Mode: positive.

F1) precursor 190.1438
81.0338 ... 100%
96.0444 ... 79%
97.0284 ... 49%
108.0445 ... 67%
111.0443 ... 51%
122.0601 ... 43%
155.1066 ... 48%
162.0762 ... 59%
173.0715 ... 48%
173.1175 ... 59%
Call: Ion formula C9H20NO3+; adduct and structure open. Retention time: 9.9 min.
Peaks: 173.1175: C9H17O3+ loss of NH3; 155.1066: C9H15O2+ loss of H2O + NH3; 97.0284: C5H5O2+ loss of C4H15NO; 81.0338: C5H5O+

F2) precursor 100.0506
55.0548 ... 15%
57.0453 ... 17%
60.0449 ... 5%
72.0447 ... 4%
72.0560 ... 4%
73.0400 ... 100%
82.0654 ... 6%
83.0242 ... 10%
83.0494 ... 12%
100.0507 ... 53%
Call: Ion C3H6N3O+, likely [M+H]+ of C3H5N3O; structure open. Retention time: 9.0 min.
Peaks: 100.0507: precursor; 83.0242: C3H3N2O+ loss of NH3; 73.0400: C2H5N2O+ loss of HCN; 60.0449: C2H6NO+ loss of CN2; 57.0453: C2H5N2+ loss of HNCO
Possible structures for C3H5N3O [M+H]+ (probability): cyanomethylurea, N#CCNC(N)=O: 0.13; 5-amino-1H-imidazol-4-ol, Nc1[nH]cnc1O: 0.07; N=C1OC(=N)C1N (in silico): 0.06; 4-amino-1,3-dihydroimidazol-2-one, Nc1c[nH]c(=O)[nH]1: 0.05; 2,5-dihydro-1H-1,3,5-triazin-6-one, O=C1NC=NCN1: 0.05; not listed: 0.64

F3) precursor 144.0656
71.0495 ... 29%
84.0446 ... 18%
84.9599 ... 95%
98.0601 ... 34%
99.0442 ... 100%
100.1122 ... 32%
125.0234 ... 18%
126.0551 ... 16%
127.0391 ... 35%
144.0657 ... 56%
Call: Ion formula C6H10NO3+; adduct and structure open. Retention time: 9.2 min.
Peaks: 144.0657: precursor; 127.0391: C6H7O3+ loss of NH3; 126.0551: C6H8NO2+ loss of H2O; 99.0442: C5H7O2+ loss of CH3NO; 98.0601: C5H8NO+ loss of CH2O2; 84.0446: C4H6NO+ loss of C2H4O2; 71.0495: C4H7O+ loss of C2H3NO2

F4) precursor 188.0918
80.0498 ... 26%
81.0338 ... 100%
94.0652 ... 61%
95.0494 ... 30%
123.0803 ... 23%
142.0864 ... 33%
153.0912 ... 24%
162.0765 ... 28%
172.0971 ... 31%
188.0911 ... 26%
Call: Unassigned. Retention time: 9.7 min.

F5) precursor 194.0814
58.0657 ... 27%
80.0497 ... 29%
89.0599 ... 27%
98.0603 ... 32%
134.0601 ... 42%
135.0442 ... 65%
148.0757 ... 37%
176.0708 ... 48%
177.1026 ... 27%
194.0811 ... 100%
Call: Ion formula C10H12NO3+; adduct and structure open. Retention time: 8.8 min.
Peaks: 194.0811: precursor; 176.0708: C10H10NO2+ loss of H2O; 148.0757: C9H10NO+ loss of CH2O2; 135.0442: C8H7O2+ loss of C2H5NO; 134.0601: C8H8NO+ loss of C2H4O2; 98.0603: C5H8NO+ loss of C5H4O2; 89.0599: C4H9O2+; 80.0497: C5H6N+; 58.0657: C3H8N+

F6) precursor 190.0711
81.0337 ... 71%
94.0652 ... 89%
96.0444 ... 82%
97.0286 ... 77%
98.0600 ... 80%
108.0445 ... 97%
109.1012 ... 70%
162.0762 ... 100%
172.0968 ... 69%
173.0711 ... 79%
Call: Ion formula C7H12NO5+; adduct and structure open. Retention time: 8.7 min.
Peaks: 162.0762: C6H12NO4+ loss of CO; 108.0445: C6H6NO+ loss of CH6O4; 98.0600: C5H8NO+ loss of C2H4O4; 97.0286: C5H5O2+ loss of C2H7NO3; 96.0444: C5H6NO+ loss of C2H6O4; 94.0652: C6H8N+ loss of CH4O5; 81.0337: C5H5O+
Possible structures (probability): N-[2,4,5-trihydroxy-6-(hydroxymethyl)oxan-3-yl]formamide, O=CNC1C(O)OC(CO)C(O)C1O as [M+H-H2O]+: 0.05; 3-amino-1,4,5-trihydroxycyclohex-2-ene-1-carboxylic acid, NC1=CC(O)(C(=O)O)CC(O)C1O as [M+H]+: 0.04; AminoDHQ, NC1CC(O)(C(=O)O)CC(=O)C1O as [M+H]+: 0.04; not listed: 0.87

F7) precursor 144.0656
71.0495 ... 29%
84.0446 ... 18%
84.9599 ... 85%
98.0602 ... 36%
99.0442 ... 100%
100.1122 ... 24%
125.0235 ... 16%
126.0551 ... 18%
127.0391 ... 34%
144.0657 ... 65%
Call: Ion formula C6H10NO3+; adduct and structure open. Retention time: 8.8 min.
Peaks: 144.0657: precursor; 127.0391: C6H7O3+ loss of NH3; 126.0551: C6H8NO2+ loss of H2O; 99.0442: C5H7O2+ loss of CH3NO; 98.0602: C5H8NO+ loss of CH2O2; 84.0446: C4H6NO+ loss of C2H4O2; 71.0495: C4H7O+ loss of C2H3NO2

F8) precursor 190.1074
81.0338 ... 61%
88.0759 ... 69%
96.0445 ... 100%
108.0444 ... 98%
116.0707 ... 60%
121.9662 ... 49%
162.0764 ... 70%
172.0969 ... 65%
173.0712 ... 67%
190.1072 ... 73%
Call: Ion formula C8H16NO4+; adduct and structure open. Retention time: 8.7 min.
Peaks: 190.1072: precursor; 172.0969: C8H14NO3+ loss of H2O; 162.0764: C6H12NO4+ loss of C2H4; 116.0707: C5H10NO2+ loss of C3H6O2; 108.0444: C6H6NO+ loss of C2H10O3; 96.0445: C5H6NO+ loss of C3H10O3; 88.0759: C4H10NO+; 81.0338: C5H5O+

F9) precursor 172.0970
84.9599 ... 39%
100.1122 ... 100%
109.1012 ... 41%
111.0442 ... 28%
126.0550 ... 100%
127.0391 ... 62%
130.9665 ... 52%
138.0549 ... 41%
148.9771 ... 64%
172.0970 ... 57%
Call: Ion formula C8H14NO3+; adduct and structure open. Retention time: 9.7 min.
Peaks: 172.0970: precursor; 138.0549: C7H8NO2+ loss of CH6O; 127.0391: C6H7O3+ loss of C2H7N; 126.0550: C6H8NO2+ loss of C2H6O; 111.0442: C6H7O2+ loss of C2H7NO; 100.1122: C6H14N+ loss of C2O3

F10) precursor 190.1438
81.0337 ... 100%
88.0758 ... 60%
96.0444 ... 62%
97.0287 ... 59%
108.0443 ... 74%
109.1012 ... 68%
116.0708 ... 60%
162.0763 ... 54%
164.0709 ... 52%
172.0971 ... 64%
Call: Ion formula C9H20NO3+; adduct and structure open. Retention time: 8.9 min.
Peaks: 109.1012: C8H13+ loss of CH7NO3; 97.0287: C5H5O2+ loss of C4H15NO; 81.0337: C5H5O+

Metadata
Source: Homo sapiens
Instrument: Q Exactive
Material: human milk
